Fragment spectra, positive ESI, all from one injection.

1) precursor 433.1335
217.0710	100	C9H13O6+
145.0497	80	C6H9O4+
89.0599	69	C4H9O2+
289.0919	14	C12H17O8+
-> The ion is C18H25O12+. Class: Carboxylic acids and derivatives. Confidence 0.99. Observed at 9.1 min.

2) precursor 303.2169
249.1852	100	C16H25O2+ loss of 3 H2O
121.1013	25	C9H13+
267.1958	12	C16H27O3+ loss of 2 H2O
93.0700	10	C7H9+
231.1744	10	C16H23O+ loss of H8O4
137.0963	10
107.0856	10	C8H11+
151.1120	9	C10H15O+
135.1170	9	C10H15+
213.1639	9	C16H21+ loss of H10O5
133.1013	8	C10H13+
153.0911	7	C9H13O2+
81.0701	7	C6H9+
95.0856	6	C7H11+
-> Level 3: related to the [M+H]+ ion of 13,14-dihydro Prostaglandin E1, CCCCCC(O)CCC1C(O)CC(=O)C1CCCCCCC(=O)O, with -C4H6 (-54.0470 Da). That gives C16H30O5 ([M+H]+). Treat the relationship as a lead only. Observed at 9.3 min.

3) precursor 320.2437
249.1852	100	C16H25O2+ loss of H9NO3
267.1958	23	C16H27O3+ loss of 2 H2O + NH3
121.1013	14	C9H13+
231.1746	8	C16H23O+ loss of H11NO4
285.2061	7	C16H29O4+ loss of H2O + NH3
135.1169	7	C10H15+
151.1120	6	C10H15O+
213.1640	6
137.0964	5	C9H13O+
93.0700	5	C7H9+
107.0856	5	C8H11+
153.0912	5	C9H13O2+
133.1014	4	C10H13+
81.0701	4
-> C16H34NO5+; most likely C16H30O5 as [M+NH4]+. No structure assigned. Confidence 0.99. Observed at 9.3 min.

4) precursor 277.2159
277.2164	100	C18H29O2+ (precursor)
93.0701	34	C7H9+
121.1013	31	C9H13+
135.1168	29	C10H15+
107.0856	26	C8H11+
95.0855	24	C7H11+
81.0702	22	C6H9+
109.1013	22	C8H13+
79.0544	19	C6H7+
67.0547	18	C5H7+
149.1323	15	C11H17+
119.0861	14	C9H11+
133.1017	11	C10H13+
241.1962	10	C18H25+ loss of 2 H2O
-> C18H28O2, seen as [M+H]+: FA 18:4. Class: fatty acid. Observed at 9.4 min.

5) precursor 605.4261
249.1852	100	C16H25O2+
267.1957	37	C16H27O3+
285.2064	13	C16H29O4+
121.1013	10	C9H13+
231.1750	7	C16H23O+
135.1169	5	C10H15+
213.1636	4	C16H21+
137.0962	4
151.1116	4
153.0915	4
93.0700	3
-> The ion is C32H61O10+. Confidence 0.99. Observed at 9.4 min.

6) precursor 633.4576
249.1852	100	C16H25O2+
267.1956	37	C16H27O3+
285.2058	14	C16H29O4+
121.1018	9	C9H13+
231.1755	5	C16H23O+
151.1120	5	C10H15O+
70.0655	5
137.0962	4	C9H13O+
133.1016	4	C10H13+
135.1174	4
81.0703	4
107.0859	4
277.2171	4
173.1182	3
-> The ion is C34H65O10+. Confidence 0.96. Observed at 9.4 min.

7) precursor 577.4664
253.2166	100	C16H29O2+
235.2059	53	C16H27O+
217.1954	48	C16H25+
271.2284	46
97.1013	32	C7H13+
69.0703	23	C5H9+
121.1012	22	C9H13+
83.0858	21	C6H11+
95.0856	21	C7H11+
135.1169	21	C10H15+
111.1169	17	C8H15+
81.0701	16	C6H9+
147.1169	13	C11H15+
109.1012	12	C8H13+
-> The ion is C32H65O8+. Confidence 1.00. Observed at 9.5 min.

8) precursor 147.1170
147.1169	100	C11H15+ (precursor)
119.0856	61	C9H11+ loss of C2H4
105.0700	54	C8H9+ loss of C3H6
91.0543	27	C7H7+ loss of C4H8
124.0150	12
123.9647	11
79.0545	6	C6H7+ loss of C5H8
73.0110	5
67.0546	5	C5H7+ loss of C6H8
81.0701	3	C6H9+ loss of C5H6
55.0548	3	C4H7+ loss of C7H8
69.0702	3	C5H9+ loss of C6H6
84.0812	3
64.9277	2
-> The ion is C11H15+. Confidence 1.00. Observed at 9.5 min.

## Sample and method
Organism: Bacteroides thetaiotaomicron
Instrument: Q Exactive
Study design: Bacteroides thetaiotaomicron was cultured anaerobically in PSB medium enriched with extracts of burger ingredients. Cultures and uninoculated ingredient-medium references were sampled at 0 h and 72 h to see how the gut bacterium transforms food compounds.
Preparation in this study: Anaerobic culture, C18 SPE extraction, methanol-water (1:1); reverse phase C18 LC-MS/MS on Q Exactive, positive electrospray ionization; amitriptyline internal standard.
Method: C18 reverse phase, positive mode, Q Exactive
Strain: VPI-5482
Time: 0 h
Treatment: Pickles extract
Medium: PSB
Extract: C18 SPE, methanol-water (1:1)
Dataset: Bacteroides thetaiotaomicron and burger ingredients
